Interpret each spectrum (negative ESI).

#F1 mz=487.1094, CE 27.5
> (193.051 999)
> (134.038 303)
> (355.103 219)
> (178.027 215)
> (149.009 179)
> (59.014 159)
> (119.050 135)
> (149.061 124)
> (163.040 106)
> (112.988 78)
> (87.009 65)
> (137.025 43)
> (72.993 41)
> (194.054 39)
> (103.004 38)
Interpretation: Fragment formulas: 355.103 C16H19O9-, 193.051 C10H9O4-. C20H23O14-; most likely C20H24O14 as [M-H]-. No structure assigned. Confidence 0.98.

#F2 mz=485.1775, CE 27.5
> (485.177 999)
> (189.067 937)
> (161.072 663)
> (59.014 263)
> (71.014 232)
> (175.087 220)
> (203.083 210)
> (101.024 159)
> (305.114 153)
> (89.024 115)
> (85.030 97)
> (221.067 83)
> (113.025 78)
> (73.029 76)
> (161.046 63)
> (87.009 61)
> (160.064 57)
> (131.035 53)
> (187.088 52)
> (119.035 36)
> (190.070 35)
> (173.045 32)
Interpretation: Assigned ions: 189.067 C10H9N2O2-, 161.072 C9H9N2O-, 71.014 C3H3O2-, 59.014 C2H3O2-. C21H29N2O11-; most likely C21H30N2O11 as [M-H]-. No structure assigned. Confidence 0.94.

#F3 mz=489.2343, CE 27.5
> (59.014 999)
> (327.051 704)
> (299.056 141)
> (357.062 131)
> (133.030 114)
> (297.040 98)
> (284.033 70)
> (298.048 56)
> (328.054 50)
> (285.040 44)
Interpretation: Fragment formulas: 133.030 C8H5O2-, 59.014 C2H3O2-. The ion is C23H37O11-. Confidence 0.94.

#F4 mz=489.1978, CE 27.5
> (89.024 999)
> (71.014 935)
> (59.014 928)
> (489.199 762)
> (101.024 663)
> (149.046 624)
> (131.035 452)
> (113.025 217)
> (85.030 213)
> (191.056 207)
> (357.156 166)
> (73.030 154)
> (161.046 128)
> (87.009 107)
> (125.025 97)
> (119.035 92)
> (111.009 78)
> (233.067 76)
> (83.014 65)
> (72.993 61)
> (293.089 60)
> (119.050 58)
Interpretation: Fragments: 149.046 C5H9O5-, 131.035 C5H7O4-, 101.024 C4H5O3-, 89.024 C3H5O3-, 71.014 C3H3O2-, 59.014 C2H3O2-. The ion is C22H33O12-. Confidence 1.00.

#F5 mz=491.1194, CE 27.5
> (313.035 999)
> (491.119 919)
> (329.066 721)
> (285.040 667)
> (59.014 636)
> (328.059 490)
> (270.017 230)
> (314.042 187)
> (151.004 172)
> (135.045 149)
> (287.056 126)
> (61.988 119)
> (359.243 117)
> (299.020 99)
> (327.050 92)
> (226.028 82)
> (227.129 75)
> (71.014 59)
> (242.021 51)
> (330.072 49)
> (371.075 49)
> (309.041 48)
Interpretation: Fragment formulas: 329.066 C17H13O7-, 313.035 C16H9O7-, 287.056 C15H11O6-, 285.040 C15H9O6-, 135.045 C8H7O2-, 59.014 C2H3O2-. The ion is C23H23O12-. Confidence 1.00.

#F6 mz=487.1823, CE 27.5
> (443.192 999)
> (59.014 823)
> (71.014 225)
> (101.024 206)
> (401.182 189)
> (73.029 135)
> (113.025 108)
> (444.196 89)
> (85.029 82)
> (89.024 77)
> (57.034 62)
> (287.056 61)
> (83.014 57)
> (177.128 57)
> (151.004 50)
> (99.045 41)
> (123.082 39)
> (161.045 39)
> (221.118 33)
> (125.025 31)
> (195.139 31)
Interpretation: Peaks explained: 443.192 C21H31O10-, 71.014 C3H3O2-, 59.014 C2H3O2-. The ion is C22H31O12-. Confidence 1.00.

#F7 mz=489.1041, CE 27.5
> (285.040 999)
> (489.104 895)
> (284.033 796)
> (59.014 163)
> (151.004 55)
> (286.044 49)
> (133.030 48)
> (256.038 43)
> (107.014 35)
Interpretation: C23H21O12-; most likely C23H22O12 as [M-H]-. No structure assigned. Class: Flavonoids. Confidence 1.00.

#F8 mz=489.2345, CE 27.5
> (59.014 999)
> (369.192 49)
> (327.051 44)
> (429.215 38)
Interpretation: Assigned ions: 369.192 C19H29O7-, 59.014 C2H3O2-. The ion is C23H37O11-. Confidence 0.92.

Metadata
Source given for the study: Tamarindus indica
Acquired on: Q Exactive
Dataset: Reference metabolome of Tamarindus indica, several tissues, redundant spectra removed
